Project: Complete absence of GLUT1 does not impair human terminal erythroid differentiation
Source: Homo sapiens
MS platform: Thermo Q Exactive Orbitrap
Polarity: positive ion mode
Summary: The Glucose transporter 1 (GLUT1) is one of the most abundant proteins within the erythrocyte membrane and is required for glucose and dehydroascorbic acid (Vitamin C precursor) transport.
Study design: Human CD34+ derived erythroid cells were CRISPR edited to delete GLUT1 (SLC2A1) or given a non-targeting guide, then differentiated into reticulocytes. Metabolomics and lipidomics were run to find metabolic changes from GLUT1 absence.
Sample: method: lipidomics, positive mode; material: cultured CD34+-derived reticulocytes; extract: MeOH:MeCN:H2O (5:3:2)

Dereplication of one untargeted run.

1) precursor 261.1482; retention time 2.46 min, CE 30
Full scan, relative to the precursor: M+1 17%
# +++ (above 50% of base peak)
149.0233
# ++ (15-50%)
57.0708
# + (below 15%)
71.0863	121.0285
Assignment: Ion formula C16H21O3+; adduct and structure open. Class: Benzene and substituted derivatives.
Assigned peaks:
  m/z 57.0708 C4H9+
  m/z 71.0863 C5H11+ loss of C11H10O3
  m/z 121.0285 C7H5O2+ loss of C9H16O
  m/z 149.0233 C8H5O3+ loss of C8H16

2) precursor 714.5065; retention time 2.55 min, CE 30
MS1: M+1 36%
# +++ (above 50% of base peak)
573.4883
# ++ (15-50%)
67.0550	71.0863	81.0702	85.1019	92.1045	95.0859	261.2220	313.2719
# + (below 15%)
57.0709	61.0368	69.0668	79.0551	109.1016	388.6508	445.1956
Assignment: phosphatidylethanolamine; PE 34:3; C39H72NO8P; [M+H]+.
Assigned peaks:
  m/z 57.0709 C4H9+
  m/z 67.0550 C5H7+
  m/z 71.0863 C5H11+
  m/z 79.0551 C6H7+
  m/z 81.0702 C6H9+
  m/z 85.1019 C6H13+
  m/z 95.0859 C7H11+
  m/z 109.1016 C8H13+
  m/z 261.2220 C18H29O+
  m/z 573.4883 C37H65O4+ loss of C2H8NO4P

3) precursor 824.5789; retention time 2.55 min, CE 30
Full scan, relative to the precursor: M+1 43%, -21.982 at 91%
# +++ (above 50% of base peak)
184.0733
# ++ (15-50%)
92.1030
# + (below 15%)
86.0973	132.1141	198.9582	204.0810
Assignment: Ion formula C44H84NNaO9P+; adduct and structure open. Class: Glycerophospholipids. Another ion of the same compound would help confirm this.
Assigned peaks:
  m/z 86.0973 C5H12N+
  m/z 204.0810 C15H10N+

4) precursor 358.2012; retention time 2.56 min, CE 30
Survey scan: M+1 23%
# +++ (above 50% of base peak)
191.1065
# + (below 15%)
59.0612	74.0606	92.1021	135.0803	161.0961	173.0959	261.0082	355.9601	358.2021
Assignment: Ion formula C21H28NO4+; adduct and structure open. Class: Benzene and substituted derivatives.
Assigned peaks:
  m/z 135.0803 C9H11O+
  m/z 161.0961 C11H13O+ loss of C10H15NO3
  m/z 191.1065 C12H15O2+ loss of C9H13NO2
  m/z 358.2021 C21H28NO4+ (precursor)

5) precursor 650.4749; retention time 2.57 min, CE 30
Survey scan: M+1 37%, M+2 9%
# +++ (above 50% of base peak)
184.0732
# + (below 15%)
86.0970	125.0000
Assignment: Ion formula C34H69NO8P+; adduct and structure open. Class: Glycerophospholipids.
Assigned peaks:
  m/z 86.0970 C5H12N+
  m/z 184.0732 C5H15NO4P+

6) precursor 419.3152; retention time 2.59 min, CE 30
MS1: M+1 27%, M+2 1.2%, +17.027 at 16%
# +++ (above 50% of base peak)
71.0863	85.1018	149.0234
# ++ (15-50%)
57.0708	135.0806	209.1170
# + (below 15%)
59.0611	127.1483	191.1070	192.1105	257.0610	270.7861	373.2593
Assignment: Best formula C26H42O4 as [M+H]+; not identified further.
Assigned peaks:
  m/z 57.0708 C4H9+
  m/z 71.0863 C5H11+
  m/z 85.1018 C6H13+
  m/z 127.1483 C9H19+
  m/z 135.0806 C9H11O+
  m/z 149.0234 C8H5O3+
  m/z 191.1070 C12H15O2+
  m/z 209.1170 C12H17O3+

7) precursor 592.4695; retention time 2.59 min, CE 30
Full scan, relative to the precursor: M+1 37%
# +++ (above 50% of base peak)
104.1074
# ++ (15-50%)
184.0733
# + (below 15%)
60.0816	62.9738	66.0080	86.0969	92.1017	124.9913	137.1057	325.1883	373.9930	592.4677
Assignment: Lipid LPC O-24:1 (C32H66NO6P, [M+H]+); chains and positions are not fixed.
Assigned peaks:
  m/z 60.0816 C3H10N+
  m/z 86.0969 C5H12N+
  m/z 104.1074 C5H14NO+
  m/z 184.0733 C5H15NO4P+
  m/z 592.4677 C32H67NO6P+ (precursor)

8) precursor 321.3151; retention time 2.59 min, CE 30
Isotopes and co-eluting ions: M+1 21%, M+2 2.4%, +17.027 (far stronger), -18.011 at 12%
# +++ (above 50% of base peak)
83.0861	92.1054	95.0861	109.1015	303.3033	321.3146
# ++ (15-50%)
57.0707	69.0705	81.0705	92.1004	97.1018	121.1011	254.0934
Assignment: Ion formula C22H41O+; adduct and structure open.
Assigned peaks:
  m/z 57.0707 C4H9+
  m/z 69.0705 C5H9+
  m/z 81.0705 C6H9+
  m/z 83.0861 C6H11+
  m/z 95.0861 C7H11+
  m/z 97.1018 C7H13+
  m/z 109.1015 C8H13+
  m/z 121.1011 C9H13+
  m/z 321.3146 C22H41O+ (precursor)

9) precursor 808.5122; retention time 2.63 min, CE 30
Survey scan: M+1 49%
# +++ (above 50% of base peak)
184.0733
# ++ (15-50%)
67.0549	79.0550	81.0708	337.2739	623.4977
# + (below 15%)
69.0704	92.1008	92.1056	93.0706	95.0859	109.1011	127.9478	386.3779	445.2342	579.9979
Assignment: C44H75NO10P+; most likely C44H74NO10P as [M+H]+. No structure assigned. Class: Glycerophospholipids.
Assigned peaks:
  m/z 67.0549 C5H7+
  m/z 69.0704 C5H9+
  m/z 79.0550 C6H7+
  m/z 81.0708 C6H9+
  m/z 93.0706 C7H9+
  m/z 95.0859 C7H11+
  m/z 109.1011 C8H13+
  m/z 184.0733 C5H15NO4P+
  m/z 337.2739 C21H37O3+
  m/z 386.3779 C27H48N+

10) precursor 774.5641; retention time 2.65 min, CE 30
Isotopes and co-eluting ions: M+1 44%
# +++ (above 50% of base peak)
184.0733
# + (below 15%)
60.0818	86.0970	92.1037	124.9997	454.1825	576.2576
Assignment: Ion formula C42H81NO9P+; adduct and structure open. Class: Glycerophospholipids.
Assigned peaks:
  m/z 86.0970 C5H12N+
  m/z 184.0733 C5H15NO4P+

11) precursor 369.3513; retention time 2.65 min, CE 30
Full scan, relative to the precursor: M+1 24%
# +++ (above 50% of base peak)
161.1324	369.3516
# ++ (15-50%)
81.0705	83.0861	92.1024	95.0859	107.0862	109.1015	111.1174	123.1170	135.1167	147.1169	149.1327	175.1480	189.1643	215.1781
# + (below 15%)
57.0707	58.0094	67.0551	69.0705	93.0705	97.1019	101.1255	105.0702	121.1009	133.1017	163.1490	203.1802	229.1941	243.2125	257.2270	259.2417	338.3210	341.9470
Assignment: Ion formula C27H45+; adduct and structure open. Class: Steroids and steroid derivatives. May be an in-source fragment.
Assigned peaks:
  m/z 57.0707 C4H9+
  m/z 67.0551 C5H7+
  m/z 69.0705 C5H9+
  m/z 81.0705 C6H9+
  m/z 83.0861 C6H11+
  m/z 93.0705 C7H9+
  m/z 95.0859 C7H11+
  m/z 97.1019 C7H13+
  m/z 105.0702 C8H9+
  m/z 107.0862 C8H11+
  m/z 109.1015 C8H13+
  m/z 111.1174 C8H15+
  m/z 121.1009 C9H13+
  m/z 123.1170 C9H15+
  m/z 133.1017 C10H13+
  m/z 135.1167 C10H15+
  m/z 147.1169 C11H15+
  m/z 149.1327 C11H17+
  m/z 161.1324 C12H17+
  m/z 163.1490 C12H19+
  m/z 175.1480 C13H19+ loss of C14H26
  m/z 189.1643 C14H21+ loss of C13H24
  m/z 203.1802 C15H23+ loss of C12H22
  m/z 243.2125 C18H27+ loss of C9H18
  m/z 257.2270 C19H29+ loss of C8H16
  m/z 259.2417 C19H31+ loss of C8H14
  m/z 369.3516 C27H45+ (precursor)

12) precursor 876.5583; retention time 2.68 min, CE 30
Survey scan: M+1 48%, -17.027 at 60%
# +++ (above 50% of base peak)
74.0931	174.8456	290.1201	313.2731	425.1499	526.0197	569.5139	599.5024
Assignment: The ion is best explained as C45H83NO13P+.
Assigned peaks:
  m/z 425.1499 C23H23NO7+•
  m/z 569.5139 C35H69O5+
  m/z 599.5024 C39H67O4+
